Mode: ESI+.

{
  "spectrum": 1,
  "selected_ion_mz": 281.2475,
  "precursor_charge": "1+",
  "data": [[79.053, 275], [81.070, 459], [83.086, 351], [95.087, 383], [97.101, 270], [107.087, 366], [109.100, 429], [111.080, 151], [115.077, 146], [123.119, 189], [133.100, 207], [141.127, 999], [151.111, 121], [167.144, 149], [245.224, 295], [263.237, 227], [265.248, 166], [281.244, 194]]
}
Ion formula C18H33O2+; adduct and structure open. (p = 1.00). Observed at 329 s.

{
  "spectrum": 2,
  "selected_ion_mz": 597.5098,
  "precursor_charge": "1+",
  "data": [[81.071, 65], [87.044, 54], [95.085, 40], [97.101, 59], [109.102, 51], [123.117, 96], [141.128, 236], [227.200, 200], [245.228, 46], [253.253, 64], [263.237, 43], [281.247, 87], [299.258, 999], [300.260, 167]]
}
Ion formula C36H69O6+; adduct and structure open. Likely class: Fatty Acyls. (p = 1.00). Observed at 327 s.

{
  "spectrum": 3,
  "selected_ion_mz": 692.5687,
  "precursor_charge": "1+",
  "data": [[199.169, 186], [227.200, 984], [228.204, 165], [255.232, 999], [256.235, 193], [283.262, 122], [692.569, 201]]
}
Likely formula C38H74O9 ([M+NH4]+, ion C38H78NO9+). (p = 0.92). Observed at 520 s.
Candidates for C38H74O9 [M+NH4]+, with the chance of each: CCCCCCCCCCCCCC(=O)OCCOCCOCCOCCOCCOCCOC(=O)CCCCCCCCCCC (in silico) (0.22) | something else (0.78)

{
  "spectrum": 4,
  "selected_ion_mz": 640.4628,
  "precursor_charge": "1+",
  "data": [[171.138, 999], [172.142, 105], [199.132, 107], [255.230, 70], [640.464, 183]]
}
Likely formula C32H62O11 ([M+NH4]+, ion C32H66NO11+). (p = 0.95). Observed at 348 s.
Candidates for C32H62O11 [M+NH4]+, with the chance of each: CCCCCCCC(=O)OCCOCCOCCOCCOCCOCCOCCOCCOC(=O)CCCCCCC (0.49) | CCCCCCCC(=O)OCCOCCOCCOCCOCCOCCOCCOCCOC(=O)C(CC)CCCC (0.05) | something else (0.46)

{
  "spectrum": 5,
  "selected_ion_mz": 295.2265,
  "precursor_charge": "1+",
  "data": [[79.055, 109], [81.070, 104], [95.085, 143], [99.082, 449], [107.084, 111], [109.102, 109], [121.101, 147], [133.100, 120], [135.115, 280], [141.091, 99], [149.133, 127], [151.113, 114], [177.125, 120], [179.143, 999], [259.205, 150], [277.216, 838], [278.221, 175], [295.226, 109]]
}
C18H30O3, seen as [M+H]+: FA 18:3;O. Observed at 287 s.

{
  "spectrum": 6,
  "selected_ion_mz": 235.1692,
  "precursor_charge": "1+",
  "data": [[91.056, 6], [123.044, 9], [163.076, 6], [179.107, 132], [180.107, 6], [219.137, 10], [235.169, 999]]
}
Best structure, with high confidence: 3,5-Ditert-butyl-4-hydroxybenzaldehyde, CC(C)(C)c1cc(C=O)cc(C(C)(C)C)c1O (C15H22O2, [M+H]+). (p = 0.91). Observed at 284 s.
Candidates for C15H22O2 [M+H]+, with the chance of each: 3,5-Ditert-butyl-4-hydroxybenzaldehyde, CC(C)(C)c1cc(C=O)cc(C(C)(C)C)c1O (0.91) | 3,5-Di-tert-butylsalicylaldehyde, CC(C)(C)c1cc(C=O)c(O)c(C(C)(C)C)c1 (0.05) | something else (0.04)

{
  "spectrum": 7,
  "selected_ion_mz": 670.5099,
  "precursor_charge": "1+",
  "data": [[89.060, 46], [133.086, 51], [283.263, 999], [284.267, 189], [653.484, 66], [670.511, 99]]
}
Likely formula C34H68O11 ([M+NH4]+, ion C34H72NO11+). (p = 0.98). Observed at 379 s.
Candidates for C34H68O11 [M+NH4]+, with the chance of each: CCCCCCCCCCCCCCCC(=O)OCCOCCOCCOCCOCCOCCOCCOCCOCCO (0.62) | something else (0.38)

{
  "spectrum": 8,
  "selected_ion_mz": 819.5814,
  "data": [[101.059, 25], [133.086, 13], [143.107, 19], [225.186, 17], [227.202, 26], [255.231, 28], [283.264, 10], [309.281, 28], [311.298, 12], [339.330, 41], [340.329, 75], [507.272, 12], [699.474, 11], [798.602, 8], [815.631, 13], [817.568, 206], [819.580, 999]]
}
Unknown. Observed at 453 s.

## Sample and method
Source: Homo sapiens
Mass spectrometer: maXis
Study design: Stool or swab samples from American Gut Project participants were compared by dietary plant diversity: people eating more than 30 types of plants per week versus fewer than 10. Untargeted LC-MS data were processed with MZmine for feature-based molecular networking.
Method: maXis QTOF LC-MS
Dataset: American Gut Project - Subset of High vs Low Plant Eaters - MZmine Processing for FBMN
